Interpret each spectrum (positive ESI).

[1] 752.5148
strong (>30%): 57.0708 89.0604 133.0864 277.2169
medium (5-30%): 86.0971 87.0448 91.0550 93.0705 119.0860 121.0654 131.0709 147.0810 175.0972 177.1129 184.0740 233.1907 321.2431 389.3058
C38H74NO13+; most likely C38H70O13 as [M+NH4]+. No structure assigned. Likely class: Benzene and substituted derivatives. Eluted at 3.0 min.
Ranked candidates for C38H70O13 [M+NH4]+: CC(C)(C)CC(C)(C)c1ccc(OCCOCCOCCOCCOCCOCCOCCOCCOCCOCCOCCOCCO)cc1, p=48%; CCCCCCCCc1ccc(OCCOCCOCCOCCOCCOCCOCCOCCOCCOCCOCCOCCO)cc1, p=9%; not listed, p=43%
Annotated peaks: 57.0708 C4H9+; 87.0448 C4H7O2+; 89.0604 C4H9O2+; 91.0550 C7H7+; 93.0705 C7H9+; 119.0860 C9H11+; 121.0654 C8H9O+; 131.0709 C6H11O3+; 133.0864 C6H13O3+; 147.0810 C10H11O+; 175.0972 C8H15O4+; 177.1129 C8H17O4+; 184.0740 C9H12O4+•; 233.1907 C16H25O+; 277.2169 C18H29O2+; 321.2431 C20H33O3+; 389.3058 C25H41O3+

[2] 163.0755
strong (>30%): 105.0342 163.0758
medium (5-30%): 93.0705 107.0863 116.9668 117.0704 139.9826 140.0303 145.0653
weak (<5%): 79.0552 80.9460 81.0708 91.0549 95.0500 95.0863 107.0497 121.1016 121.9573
Composition C10H11O2+; not identified further. Eluted at 2.7 min.
Annotated peaks: 79.0552 C6H7+ loss of C4H4O2; 93.0705 C7H9+ loss of C3H2O2; 95.0500 C6H7O+ loss of C4H4O; 105.0342 C7H5O+ loss of C3H6O; 107.0863 C8H11+ loss of C2O2; 117.0704 C9H9+ loss of CH2O2; 145.0653 C10H9O+ loss of H2O; 163.0758 precursor

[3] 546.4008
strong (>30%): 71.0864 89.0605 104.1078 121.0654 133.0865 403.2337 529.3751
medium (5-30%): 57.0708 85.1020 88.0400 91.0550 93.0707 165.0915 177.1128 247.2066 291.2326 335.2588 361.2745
Composition C29H56NO8+; not identified further. Eluted at 3.1 min.
Annotated peaks: 57.0708 C4H9+; 71.0864 C5H11+; 85.1020 C6H13+; 91.0550 C7H7+; 93.0707 C7H9+; 121.0654 C8H9O+; 165.0915 C10H13O2+; 247.2066 C17H27O+; 291.2326 C19H31O2+; 403.2337 C20H35O8+; 529.3751 C29H53O8+ loss of NH3

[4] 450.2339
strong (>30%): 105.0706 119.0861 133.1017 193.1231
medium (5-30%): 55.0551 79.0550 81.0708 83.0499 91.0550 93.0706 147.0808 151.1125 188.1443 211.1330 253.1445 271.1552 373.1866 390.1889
C20H36NO10+; most likely C20H32O10 as [M+NH4]+. No structure assigned. Eluted at 2.8 min.
Annotated peaks: 55.0551 C4H7+; 79.0550 C6H7+; 81.0708 C6H9+; 83.0499 C5H7O+; 91.0550 C7H7+; 93.0706 C7H9+; 105.0706 C8H9+; 119.0861 C9H11+; 133.1017 C10H13+; 147.0808 C10H11O+; 151.1125 C10H15O+; 188.1443 C13H18N+; 193.1231 C12H17O2+; 253.1445 C14H21O4+; 271.1552 C14H23O5+; 373.1866 C18H29O8+ loss of C2H7NO2

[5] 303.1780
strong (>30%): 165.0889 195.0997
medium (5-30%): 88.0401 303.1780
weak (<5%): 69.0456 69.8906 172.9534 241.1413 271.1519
[M]+ of C11H23N6O4; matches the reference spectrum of COCN(COC)c1nc(N)nc(N(COC)COC)[nH+]1. Belongs to Organoheterocyclic compounds. Eluted at 2.3 min.
Annotated peaks: 241.1413 C9H17N6O2+ loss of C2H6O2; 271.1519 C10H19N6O3+ loss of CH4O; 303.1780 precursor

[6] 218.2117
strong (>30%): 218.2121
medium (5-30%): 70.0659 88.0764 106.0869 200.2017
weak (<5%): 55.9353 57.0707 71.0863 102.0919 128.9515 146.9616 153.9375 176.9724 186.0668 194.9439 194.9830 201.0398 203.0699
C12H28NO2+; most likely C12H27NO2 as [M+H]+. No structure assigned. Eluted at 2.4 min.
Ranked candidates: 2-[2-hydroxyethyl(octyl)amino]ethanol, CCCCCCCCN(CCO)CCO as [M+H]+, p=34%; Dodecanoic acid, CCCCCCCCCCCC(=O)O as [M+NH4]+, p=33%; Methyl undecanoate, CCCCCCCCCCC(=O)OC as [M+NH4]+, p=3%; not listed, p=30%
Annotated peaks: 57.0707 C4H9+; 70.0659 C4H8N+; 71.0863 C5H11+; 88.0764 C4H10NO+; 102.0919 C5H12NO+; 106.0869 C4H12NO2+; 200.2017 C12H26NO+ loss of H2O; 218.2121 precursor

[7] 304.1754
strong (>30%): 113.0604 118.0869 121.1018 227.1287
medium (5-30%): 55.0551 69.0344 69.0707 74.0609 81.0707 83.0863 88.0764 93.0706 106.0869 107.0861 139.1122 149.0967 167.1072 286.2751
Composition C14H26NO6+; not identified further. Eluted at 2.6 min.
Annotated peaks: 55.0551 C4H7+; 69.0344 C4H5O+; 69.0707 C5H9+; 81.0707 C6H9+; 83.0863 C6H11+; 93.0706 C7H9+; 107.0861 C8H11+; 113.0604 C6H9O2+; 121.1018 C9H13+; 139.1122 C9H15O+; 149.0967 C10H13O+; 167.1072 C10H15O2+; 227.1287 C12H19O4+ loss of C2H7NO2

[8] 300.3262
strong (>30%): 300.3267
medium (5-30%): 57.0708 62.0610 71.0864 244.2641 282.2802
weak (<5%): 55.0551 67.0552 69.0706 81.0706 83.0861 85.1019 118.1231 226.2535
Composition C19H42NO+; not identified further. Likely class: Organonitrogen compounds. Eluted at 2.8 min.
Annotated peaks: 55.0551 C4H7+; 57.0708 C4H9+; 62.0610 C2H8NO+; 69.0706 C5H9+; 71.0864 C5H11+; 85.1019 C6H13+; 118.1231 C6H16NO+; 226.2535 C15H32N+ loss of C4H10O; 244.2641 C15H34NO+ loss of C4H8; 300.3267 precursor

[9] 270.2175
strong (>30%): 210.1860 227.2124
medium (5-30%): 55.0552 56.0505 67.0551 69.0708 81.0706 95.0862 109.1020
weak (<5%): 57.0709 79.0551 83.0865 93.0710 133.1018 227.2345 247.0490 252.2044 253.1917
C14H28N3O2+; most likely C14H27N3O2 as [M+H]+. No structure assigned. Eluted at 2.5 min.
Annotated peaks: 55.0552 C4H7+; 56.0505 C3H6N+; 67.0551 C5H7+; 69.0708 C5H9+; 81.0706 C6H9+; 83.0865 C6H11+; 95.0862 C7H11+; 109.1020 C8H13+; 210.1860 C13H24NO+ loss of CH4N2O; 227.2124 C13H27N2O+ loss of HNCO; 253.1917 C14H25N2O2+ loss of NH3

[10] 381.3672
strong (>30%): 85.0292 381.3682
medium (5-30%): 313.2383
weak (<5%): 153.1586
No confident match or formula. Eluted at 2.9 min.

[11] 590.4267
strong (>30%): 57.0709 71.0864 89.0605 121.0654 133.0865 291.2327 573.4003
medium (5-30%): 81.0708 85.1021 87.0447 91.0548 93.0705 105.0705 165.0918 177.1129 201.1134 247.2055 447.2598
Composition C31H60NO9+; not identified further. Likely class: Phenol ethers. Eluted at 3.1 min.
Annotated peaks: 57.0709 C4H9+; 71.0864 C5H11+; 81.0708 C6H9+; 85.1021 C6H13+; 87.0447 C4H7O2+; 91.0548 C7H7+; 93.0705 C7H9+; 105.0705 C8H9+; 121.0654 C8H9O+; 165.0918 C10H13O2+; 201.1134 C10H17O4+; 291.2327 C19H31O2+; 447.2598 C22H39O9+

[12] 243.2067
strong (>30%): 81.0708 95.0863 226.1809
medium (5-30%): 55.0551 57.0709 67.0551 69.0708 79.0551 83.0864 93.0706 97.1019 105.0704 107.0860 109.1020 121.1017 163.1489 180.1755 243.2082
Tentative composition C13H27N2O2+. Eluted at 2.5 min.
Annotated peaks: 55.0551 C4H7+; 57.0709 C4H9+; 67.0551 C5H7+; 69.0708 C5H9+; 79.0551 C6H7+; 81.0708 C6H9+; 83.0864 C6H11+; 93.0706 C7H9+; 95.0863 C7H11+; 97.1019 C7H13+; 105.0704 C8H9+; 107.0860 C8H11+; 109.1020 C8H13+; 121.1017 C9H13+; 163.1489 C12H19+ loss of CH8N2O2; 180.1755 C12H22N+ loss of CH5NO2; 226.1809 C13H24NO2+ loss of NH3; 243.2082 precursor

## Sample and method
Sample origin: Mus musculus
Instrument: Q Exactive Plus
Sample: health: influenza; extract: methanol-water then dichloromethane-methanol; latitude and longitude as deposited: 35.19 N, 97.44 W; treatment: influenza A virus infection; method: C8 reverse phase, positive polarity, ddMS2, Q Exactive Plus; material: lung tissue
Dataset: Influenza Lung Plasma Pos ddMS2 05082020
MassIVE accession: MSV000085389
